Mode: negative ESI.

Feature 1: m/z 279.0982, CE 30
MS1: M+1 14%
261.087(33%) <C13H13N2O4- (H2O lost)>|244.061(15%) <C13H10NO4- (H2O + NH3 lost)>|217.098(45%) <C12H13N2O2- (CH2O3 lost)>|200.071(18%) <C12H10NO2- (CH5NO3 lost)>|199.088(9%) <C12H11N2O- (CH4O4 lost)>|175.088(19%) <C10H11N2O->|164.071(100%) <C9H10NO2- (*NC(Cc1ccccc1)C(=O)O)>|147.045(11%) <C9H7O2- (*C(Cc1ccccc1)C(=O)O)>|126.043(24%) <C5H6N2O2-•>|113.035(16%) <C4H5N2O2->.
-> [M-H]-, C13H16N2O5, NC(CC(=O)O)C(=O)NC(Cc1ccccc1)C(=O)O, Asp-Phe [level 2]. Belongs to Organic acids and derivatives / Carboxylic acids and derivatives. Retention time: 3.2 min.

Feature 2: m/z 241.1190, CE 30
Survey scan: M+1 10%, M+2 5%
241.119(76%) <precursor>|223.109(20%) <C11H15N2O3- (H2O lost)>|197.129(100%) <C10H17N2O2- (CO2 lost)>|179.119(9%) <C10H15N2O- (CH2O3 lost)>|141.103(6%) <C7H13N2O->|130.087(6%) <C6H12NO2->|127.051(4%) <C5H7N2O2->|112.040(5%) <C5H6NO2->|82.030(5%) <C4H4NO->|59.014(5%) <C2H3O2->.
-> Ion formula C11H17N2O4-; adduct and structure open. Class: Carboxylic acids and derivatives. May be an in-source fragment. (p = 1.00). Retention time: 3.2 min.

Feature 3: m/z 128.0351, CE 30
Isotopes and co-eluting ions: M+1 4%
128.035(100%) <precursor>|101.024(2%) <C4H5O3- (HCN lost)>|85.029(17%) <C4H5O2- (HNCO lost)>|85.004(1%)|84.045(1%) <C4H6NO- (CO2 lost)>|44.998(2%) <CHO2- (C4H5NO lost)>|41.998(6%) <CNO- (C4H6O2 lost)>.
-> Ion formula C5H6NO3-; adduct and structure open. May be an in-source fragment. (p = 1.00). Retention time: 3.2 min.

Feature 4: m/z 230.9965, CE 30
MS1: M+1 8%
230.997(87%) <precursor>|196.061(6%)|187.007(5%) <C7H7O4S- (CO2 lost)>|186.169(4%)|151.040(100%) <C8H7O3- (SO3 lost)>|130.087(4%)|116.072(10%)|107.050(5%) <C7H7O->|80.965(8%) <HO3S->|79.957(21%).
-> Likely formula C8H8O6S ([M-H]-, ion C8H7O6S-). (p = 0.96). Retention time: 3.2 min.
Chance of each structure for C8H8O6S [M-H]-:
  2-[4-(sulfooxy)phenyl]acetic acid, O=C(O)Cc1ccc(OS(=O)(=O)O)cc1, p=35%
  3-Hydroxyphenylaceitic acid sulfate, O=C(O)Cc1cccc(OS(=O)(=O)O)c1, p=4%
  something else, p=61%

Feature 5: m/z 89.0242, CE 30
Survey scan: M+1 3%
89.024(100%) <precursor>|87.009(1%)|71.014(1%) <C3H3O2- (H2O lost)>|60.993(2%) <CHO3- (C2H4 lost)>|59.014(3%) <C2H3O2- (CH2O lost)>|43.019(16%) <C2H3O- (CH2O2 lost)>|41.003(2%) <C2HO- (CH4O2 lost)>.
-> Ion formula C3H5O3-; adduct and structure open. May be an in-source fragment. (p = 1.00). Retention time: 3.2 min.

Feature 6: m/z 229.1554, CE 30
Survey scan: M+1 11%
229.155(100%) <precursor>|186.169(1%)|185.166(27%) <C10H21N2O- (CO2 lost)>|130.087(17%) <C6H12NO2- (C5H9NO lost)>|116.071(1%)|115.088(2%) <C5H11N2O->|114.092(1%)|79.957(1%)|68.051(1%).
-> Likely formula C11H22N2O3 ([M-H]-, ion C11H21N2O3-). Class: Carboxylic acids and derivatives. (p = 1.00). Retention time: 3.2 min.
Chance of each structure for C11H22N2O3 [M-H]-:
  Valylleucine, CC(C)CC(NC(=O)C(N)C(C)C)C(=O)O, p=19%
  ValylIsoleucine, CCC(C)C(NC(=O)C(N)C(C)C)C(=O)O, p=10%
  something else, p=71%

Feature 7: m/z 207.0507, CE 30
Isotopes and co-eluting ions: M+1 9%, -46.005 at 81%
162.982(11%)|161.045(100%) <C6H9O5- (CH2O2 lost)>|145.931(18%)|133.050(13%) <C5H9O4- (C2H2O3 lost)>|119.053(11%)|117.936(15%)|101.941(29%)|80.965(10%)|73.029(32%) <C3H5O2->|59.014(17%) <C2H3O2->.
-> Ion formula C7H11O7-; adduct and structure open. (p = 1.00). Retention time: 3.2 min.

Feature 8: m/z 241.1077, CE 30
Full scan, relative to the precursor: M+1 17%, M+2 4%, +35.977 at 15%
241.108(49%) <precursor>|179.107(4%)|163.076(13%) <C10H11O2- (C2H6O3 lost)>|162.019(4%)|151.076(8%) <C9H11O2- (C3H6O3 lost)>|145.066(3%)|123.045(4%)|119.050(19%) <C8H7O->|80.965(3%)|59.014(100%) <C2H3O2->.
-> Ion formula C12H17O5-; adduct and structure open. (p = 0.99). Retention time: 3.2 min.

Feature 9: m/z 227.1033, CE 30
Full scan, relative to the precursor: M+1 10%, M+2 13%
227.104(46%) <precursor>|183.114(100%) <C9H15N2O2- (CO2 lost)>|183.092(3%)|181.071(4%)|166.087(3%)|148.040(16%) <C8H6NO2- (C2H9NO2 lost)>|140.108(3%)|126.043(5%)|97.041(5%) <C4H5N2O->|80.965(3%).
-> Ion formula C10H15N2O4-; adduct and structure open. Class: Carboxylic acids and derivatives. May be an in-source fragment. (p = 1.00). Retention time: 3.3 min.

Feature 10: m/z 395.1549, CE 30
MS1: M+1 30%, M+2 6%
377.018(13%)|251.113(100%) <C10H19O7->|161.045(24%) <C6H9O5->|125.024(21%) <C6H5O3->|101.024(26%) <C4H5O3->|99.045(68%) <C5H7O2->|80.965(15%)|71.014(5%) <C3H3O2->|59.014(55%) <C2H3O2->|57.035(63%) <C3H5O->.
-> Ion formula C16H27O11-; adduct and structure open. (p = 1.00). Retention time: 3.3 min.

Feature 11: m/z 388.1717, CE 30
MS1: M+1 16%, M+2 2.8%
371.163(9%)|353.154(10%)|260.133(14%)|259.129(11%) <C11H19N2O5->|242.122(37%)|241.119(21%) <C11H17N2O4->|131.091(9%)|130.087(15%) <C6H12NO2->|129.039(36%)|128.035(100%) <C5H6NO3->.
-> Likely formula C16H27N3O8 ([M-H]-, ion C16H26N3O8-). (p = 0.99). Retention time: 3.3 min.

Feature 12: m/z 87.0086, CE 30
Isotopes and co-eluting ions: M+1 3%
87.009(100%) <precursor>|59.014(1%) <C2H3O2- (CO lost)>|44.014(1%)|43.019(5%) <C2H3O- (CO2 lost)>|41.003(2%) <C2HO- (CH2O2 lost)>.
-> Ion formula C3H3O3-; adduct and structure open. May be an in-source fragment. (p = 1.00). Retention time: 3.3 min.

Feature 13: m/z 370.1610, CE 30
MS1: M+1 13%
370.161(50%) <precursor>|326.172(20%) <C15H24N3O5- (CO2 lost)>|282.182(2%)|241.119(52%) <C11H17N2O4->|223.109(22%) <C11H15N2O3->|197.129(3%)|146.046(25%) <C5H8NO4->|140.071(6%) <C7H10NO2->|128.035(100%) <C5H6NO3->|102.056(7%) <C4H8NO2->.
-> Ion formula C16H24N3O7-; adduct and structure open. Class: Polypeptides. (p = 1.00). Retention time: 3.3 min.

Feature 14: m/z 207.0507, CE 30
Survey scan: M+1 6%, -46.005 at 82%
162.982(16%)|161.045(100%) <C6H9O5- (CH2O2 lost)>|145.931(6%)|133.050(11%) <C5H9O4- (C2H2O3 lost)>|117.936(15%)|101.941(13%)|89.025(6%) <C3H5O3->|79.957(7%)|73.029(36%) <C3H5O2->|59.014(16%) <C2H3O2->.
-> Ion formula C7H11O7-; adduct and structure open. (p = 1.00). Retention time: 3.3 min.

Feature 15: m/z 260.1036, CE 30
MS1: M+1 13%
260.104(82%) <precursor>|243.123(7%)|225.113(11%)|216.114(27%) <C12H14N3O- (CO2 lost)>|203.082(32%) <C11H11N2O2- (C2H3NO lost)>|181.051(10%)|131.046(100%) <C4H7N2O3->|87.056(23%) <C3H7N2O->|74.025(24%) <C2H4NO2->|73.041(33%) <C2H5N2O->.
-> Ion formula C13H14N3O3-; adduct and structure open. Class: Carboxylic acids and derivatives. (p = 1.00). Retention time: 3.3 min.

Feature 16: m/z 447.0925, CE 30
429.104(5%)|387.091(4%)|285.040(100%) <C15H9O6->|271.081(4%)|267.072(9%)|249.061(28%) <C9H13O8->|197.045(36%) <C9H9O5->|183.030(5%) <C8H7O5->|113.024(11%) <C5H5O3->|85.029(4%).
-> Likely formula C21H20O11 ([M-H]-, ion C21H19O11-). (p = 0.99). Retention time: 3.3 min.
Chance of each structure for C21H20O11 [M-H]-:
  Maritimetin-6-O-glucoside, O=C1C(=Cc2ccc(O)c(O)c2)Oc2c1ccc(OC1OC(CO)C(O)C(O)C1O)c2O, p=5%
  Luteolin-4'-O-glucoside, O=c1cc(-c2ccc(OC3OC(CO)C(O)C(O)C3O)c(O)c2)oc2cc(O)cc(O)c12, p=5%
  Plantaginin, O=c1cc(-c2ccc(O)cc2)oc2cc(OC3OC(CO)C(O)C(O)C3O)c(O)c(O)c12, p=4%
  something else, p=86%

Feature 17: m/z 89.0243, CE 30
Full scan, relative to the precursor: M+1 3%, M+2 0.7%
89.024(100%) <precursor>|87.008(1%)|71.014(1%) <C3H3O2- (H2O lost)>|60.993(1%) <CHO3- (C2H4 lost)>|59.014(3%) <C2H3O2- (CH2O lost)>|43.019(12%) <C2H3O- (CH2O2 lost)>|41.003(2%) <C2HO- (CH4O2 lost)>.
-> Ion formula C3H5O3-; adduct and structure open. (p = 1.00). Retention time: 3.3 min.

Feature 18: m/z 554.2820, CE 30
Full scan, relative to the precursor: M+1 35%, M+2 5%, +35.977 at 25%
554.285(17%) <precursor>|510.256(59%) <C23H36N5O8- (C2H4O lost)>|466.230(100%) <C21H32N5O7- (C4H8O2 lost)>|422.240(24%) <C20H32N5O5->|380.230(5%) <C18H30N5O4->|342.214(5%)|254.115(5%)|211.108(22%) <C10H15N2O3->|155.046(6%) <C6H7N2O3->|115.051(6%) <C4H7N2O2->.
-> Likely formula C25H41N5O9 ([M-H]-, ion C25H40N5O9-). Class: Polypeptides. (p = 0.98). Retention time: 3.3 min.
Chance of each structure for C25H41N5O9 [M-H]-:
  CC(=O)NC(C(=O)NC(C(=O)NC(C(=O)N1CCCC1C(=O)N1CCCC1C(=O)O)C(C)C)C(C)O)C(C)O (in silico), p=20%
  something else, p=80%

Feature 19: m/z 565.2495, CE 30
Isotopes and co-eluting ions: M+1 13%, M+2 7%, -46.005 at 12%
519.244(100%) <C24H39O12- (CH2O2 lost)>|387.202(19%) <C19H31O8->|267.099(6%)|225.149(7%) <C13H21O3->|170.057(7%)|161.045(18%) <C6H9O5->|113.024(7%) <C5H5O3->|101.024(9%) <C4H5O3->|89.024(7%) <C3H5O3->|71.014(6%).
-> Level 3: related to the [M+HCOO]- ion of 2-Cyclohexen-1-one, 3,5,5-trimethyl-4-[3-[(6-O-beta-D-xylopyranosyl-beta-D-glucopyranosyl)oxy]butyl]-, CC1=C(CCC(C)OC2OC(COC3OCC(O)C(O)C3O)C(O)C(O)C2O)C(C)(C)CC(=O)C1, with +O (+15.9949 Da). 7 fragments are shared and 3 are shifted. Ion C25H41O14-, neutral C24H40O12. The formula is firmer than the structure. Retention time: 3.3 min.

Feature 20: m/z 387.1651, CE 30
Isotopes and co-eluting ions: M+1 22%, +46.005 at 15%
387.166(100%) <precursor>|343.199(9%)|225.077(43%) <C11H13O5->|163.112(39%) <C11H15O->|119.035(12%) <C4H7O4->|113.024(6%) <C5H5O3->|101.024(10%) <C4H5O3->|89.024(16%) <C3H5O3->|71.014(7%) <C3H3O2->|59.014(38%) <C2H3O2->.
-> Ion formula C18H27O9-; adduct and structure open. Class: Fatty Acyls. (p = 1.00). Retention time: 3.4 min.

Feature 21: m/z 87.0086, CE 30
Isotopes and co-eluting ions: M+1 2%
87.009(100%) <precursor>|59.014(1%) <C2H3O2- (CO lost)>|44.014(1%)|43.019(6%) <C2H3O- (CO2 lost)>|41.003(2%) <C2HO- (CH2O2 lost)>.
-> Ion formula C3H3O3-; adduct and structure open. (p = 1.00). Retention time: 3.4 min.

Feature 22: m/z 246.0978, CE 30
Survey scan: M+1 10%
228.087(32%) <C10H14NO5- (H2O lost)>|210.077(100%) <C10H12NO4- (2 H2O lost)>|184.098(23%) <C9H14NO3- (CH2O3 lost)>|172.098(9%) <C8H14NO3- (C2H2O3 lost)>|166.087(21%) <C9H12NO2- (CH4O4 lost)>|140.108(18%) <C8H14NO->|130.087(87%) <C6H12NO2->|109.017(28%) <C5H3NO2-•>|72.993(11%) <C2HO3->|71.014(6%) <C3H3O2->.
-> Likely formula C10H17NO6 ([M-H]-, ion C10H16NO6-). Class: Carboxylic acids and derivatives. (p = 0.99). Retention time: 3.4 min.
Chance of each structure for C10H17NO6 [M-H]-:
  CCC(C)C(NC(=O)CC(O)C(=O)O)C(=O)O, p=23%
  CCC(C)C(NC(=O)C(O)CC(=O)O)C(=O)O (in silico), p=5%
  something else, p=72%

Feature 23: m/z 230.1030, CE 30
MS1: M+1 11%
230.103(100%) <precursor>|212.092(23%) <C10H14NO4- (H2O lost)>|186.114(10%) <C9H16NO3- (CO2 lost)>|168.103(18%) <C9H14NO2- (CH2O3 lost)>|151.040(47%)|142.087(10%)|111.081(39%) <C7H11O->|80.965(8%)|79.957(10%)|74.025(83%) <C2H4NO2->.
-> Tentative: Suberyl glycine (C10H17NO5, [M-H]-), O=C(O)CCCCCCC(=O)NCC(=O)O, or a close isomer. (Carboxylic acids and derivatives). Retention time: 3.4 min.

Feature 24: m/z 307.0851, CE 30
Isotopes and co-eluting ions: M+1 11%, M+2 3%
307.085(100%) <precursor>|227.128(13%) <C12H19O4- (SO3 lost)>|225.113(1%)|96.960(33%) <HO4S->|80.965(2%) <HO3S->.
-> Likely formula C12H20O7S ([M-H]-, ion C12H19O7S-). (p = 1.00). Retention time: 3.4 min.

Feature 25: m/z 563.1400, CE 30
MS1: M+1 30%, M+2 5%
563.139(100%) <precursor>|545.129(8%) <C26H25O13- (H2O lost)>|503.119(18%) <C24H23O12- (C2H4O2 lost)>|473.108(34%) <C23H21O11- (C3H6O3 lost)>|443.097(36%) <C22H19O10->|425.087(8%) <C22H17O9->|413.087(7%) <C21H17O9->|402.139(3%)|383.076(34%) <C20H15O8->|353.066(39%) <C19H13O7->.
-> [M-H]-, C26H28O14, O=c1cc(-c2ccc(O)cc2)oc2c(C3OC(CO)C(O)C(O)C3O)c(O)c(C3OCC(O)C(O)C3O)c(O)c12, Isoschaftoside [level 2]. (Phenylpropanoids and polyketides > Flavonoids). Retention time: 3.4 min.

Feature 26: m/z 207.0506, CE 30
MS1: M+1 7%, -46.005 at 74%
163.059(12%)|162.982(12%)|161.045(100%) <C6H9O5- (CH2O2 lost)>|133.051(13%) <C5H9O4- (C2H2O3 lost)>|117.936(15%)|101.941(15%)|80.965(11%)|79.957(32%)|73.029(30%) <C3H5O2->|59.014(23%) <C2H3O2->.
-> Ion formula C7H11O7-; adduct and structure open. (p = 1.00). Retention time: 3.4 min.

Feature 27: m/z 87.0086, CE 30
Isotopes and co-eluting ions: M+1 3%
87.009(100%) <precursor>|59.014(1%) <C2H3O2- (CO lost)>|43.019(5%) <C2H3O- (CO2 lost)>|41.003(1%) <C2HO- (CH2O2 lost)>.
-> Ion formula C3H3O3-; adduct and structure open. (p = 1.00). Retention time: 3.4 min.

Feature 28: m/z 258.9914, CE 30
258.992(13%) <precursor>|215.083(10%)|212.092(8%)|185.082(7%)|179.035(100%) <C9H7O4- (SO3 lost)>|171.092(6%)|135.045(6%) <C8H7O2->|130.087(13%)|128.035(15%)|86.024(5%).
-> Likely formula C9H8O7S ([M-H]-, ion C9H7O7S-). (p = 0.98). Retention time: 3.4 min.

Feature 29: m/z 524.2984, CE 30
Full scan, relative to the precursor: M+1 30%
480.245(5%)|445.116(5%)|437.267(45%) <C21H42O7P- (C3H5NO2 lost)>|171.006(4%) <C3H8O6P->|152.996(100%) <C3H6O5P->|78.959(12%) <O3P->.
-> [M-H]- of LPS 18:0, C24H48NO9P; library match, given at the level the spectrum supports. Compound class: lysophosphatidylserine. Retention time: 3.4 min.

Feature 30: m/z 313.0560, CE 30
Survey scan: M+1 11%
225.076(6%) <C11H13O5- (C2O4 lost)>|200.092(6%)|191.019(13%) <C6H7O7->|156.103(10%)|147.030(13%) <C5H7O5->|129.020(7%) <C5H5O4->|121.030(5%) <C7H5O2->|111.008(5%) <C5H3O3->|85.029(100%) <C4H5O2->|57.035(6%) <C3H5O->.
-> Likely formula C13H14O9 ([M-H]-, ion C13H13O9-). Class: Organooxygen compounds. (p = 0.98). Retention time: 3.4 min.
Chance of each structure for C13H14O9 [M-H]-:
  2-benzoyloxy-3,4,5-trihydroxyhexanedioic acid, O=C(OC(C(=O)O)C(O)C(O)C(O)C(=O)O)c1ccccc1, p=46%
  something else, p=54%

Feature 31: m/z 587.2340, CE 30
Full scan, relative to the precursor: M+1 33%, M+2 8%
587.228(6%) <precursor>|525.233(13%) <C26H37O11- (CH2O3 lost)>|485.202(76%) <C23H33O11->|444.196(4%)|443.191(100%) <C21H31O10->|425.179(5%)|119.035(5%) <C4H7O4->|113.025(3%)|101.024(8%) <C4H5O3->|89.024(6%) <C3H5O3->.
-> Likely formula C27H40O14 ([M-H]-, ion C27H39O14-). Class: Saccharolipids. (p = 0.97). Retention time: 3.5 min.

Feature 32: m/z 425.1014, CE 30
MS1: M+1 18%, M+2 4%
425.100(29%) <precursor>|393.075(37%) <C17H17N2O7S- (CH4O lost)>|389.180(25%)|343.129(100%) <C18H19N2O5- (H2O3S lost)>|329.114(37%) <C17H17N2O5- (CH4O3S lost)>|325.119(60%) <C18H17N2O4- (H4O4S lost)>|313.119(15%) <C17H17N2O4->|285.030(15%) <C11H11NO6S-•>|203.058(17%) <C11H9NO3-•>|80.965(78%) <HO3S->.
-> Likely formula C18H22N2O8S ([M-H]-, ion C18H21N2O8S-). (p = 0.95). Retention time: 3.5 min.

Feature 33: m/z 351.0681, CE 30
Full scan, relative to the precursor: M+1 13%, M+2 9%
215.094(14%)|213.088(100%) <C9H13N2O4->|170.046(27%) <C7H8NO4->|153.067(16%) <C7H9N2O2->|128.035(32%) <C5H6NO3->|126.056(22%) <C6H8NO2->|124.007(18%) <C2H6NO3S->|94.979(60%)|86.025(25%) <C3H4NO2->|80.965(39%) <HO3S->.
-> Likely formula C12H20N2O6S2 ([M-H]-, ion C12H19N2O6S2-). Class: Carboxylic acids and derivatives. (p = 0.94). Retention time: 3.5 min.

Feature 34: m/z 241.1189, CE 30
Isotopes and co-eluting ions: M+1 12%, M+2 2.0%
241.119(96%) <precursor>|197.129(100%) <C10H17N2O2- (CO2 lost)>|161.044(3%)|141.103(4%) <C7H13N2O->|130.087(3%)|112.040(4%)|82.030(4%).
-> Ion formula C11H17N2O4-; adduct and structure open. Class: Carboxylic acids and derivatives. May be an in-source fragment. (p = 1.00). Retention time: 3.5 min.

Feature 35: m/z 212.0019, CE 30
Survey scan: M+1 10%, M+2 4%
212.002(100%) <precursor>|132.045(16%) <C8H6NO- (SO3 lost)>|80.965(42%) <HO3S->|79.957(38%).
-> Ion formula C8H6NO4S-; adduct and structure open. Class: Organic sulfuric acids and derivatives. (p = 1.00). Retention time: 3.5 min.

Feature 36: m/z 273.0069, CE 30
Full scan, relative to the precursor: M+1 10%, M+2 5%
273.007(5%) <precursor>|193.050(100%) <C10H9O4- (SO3 lost)>|178.027(4%)|149.061(5%) <C9H9O2->|96.960(4%).
-> Likely formula C10H10O7S ([M-H]-, ion C10H9O7S-). Class: Cinnamic acids and derivatives. (p = 1.00). Retention time: 3.5 min.
Chance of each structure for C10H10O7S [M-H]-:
  ferulic acid 4-sulfate, COc1cc(C=CC(=O)O)ccc1OS(=O)(=O)O, p=48%
  Isoferulic acid 3-sulfate, COc1ccc(C=CC(=O)O)cc1OS(=O)(=O)O, p=9%
  something else, p=43%

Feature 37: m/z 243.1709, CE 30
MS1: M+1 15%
243.171(100%) <precursor>|200.074(2%)|199.181(24%) <C11H23N2O- (CO2 lost)>|199.134(3%) <C11H19O3- (CH4N2 lost)>|197.130(1%) <C10H17N2O2- (C2H6O lost)>|163.040(14%)|130.087(23%) <C6H12NO2->|129.103(2%) <C6H13N2O->|80.965(4%)|79.957(1%).
-> Likely formula C12H24N2O3 ([M-H]-, ion C12H23N2O3-). Class: Carboxylic acids and derivatives. (p = 0.99). Retention time: 3.5 min.
Chance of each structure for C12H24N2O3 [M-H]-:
  H-Leu-Ile-OH, CCC(C)C(NC(=O)C(N)CC(C)C)C(=O)O, p=7%
  H-Ile-Leu-OH, CCC(C)C(N)C(=O)NC(CC(C)C)C(=O)O, p=4%
  Leucylleucine, CC(C)CC(N)C(=O)NC(CC(C)C)C(=O)O, p=3%
  something else, p=86%

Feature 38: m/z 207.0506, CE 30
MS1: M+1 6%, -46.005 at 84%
163.059(13%)|162.982(11%)|161.045(100%) <C6H9O5- (CH2O2 lost)>|145.931(15%)|101.941(15%)|89.025(8%) <C3H5O3->|80.965(14%)|79.957(12%)|73.029(37%) <C3H5O2->|59.014(19%) <C2H3O2->.
-> Ion formula C7H11O7-; adduct and structure open. (p = 1.00). Retention time: 3.5 min.

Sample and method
Organism or sample type: Mus musculus
MS platform: Thermo Orbitrap Exploris 120
Study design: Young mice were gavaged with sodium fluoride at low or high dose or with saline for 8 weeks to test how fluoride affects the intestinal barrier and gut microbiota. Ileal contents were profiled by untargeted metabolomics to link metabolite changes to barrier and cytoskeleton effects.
Dose: 24 mg/kg
Treatment: sodium fluoride (gavage)
Extract: 80% methanol-water
Material: ileal contents
Strain: C57BL/6J
Time: 8 weeks
Data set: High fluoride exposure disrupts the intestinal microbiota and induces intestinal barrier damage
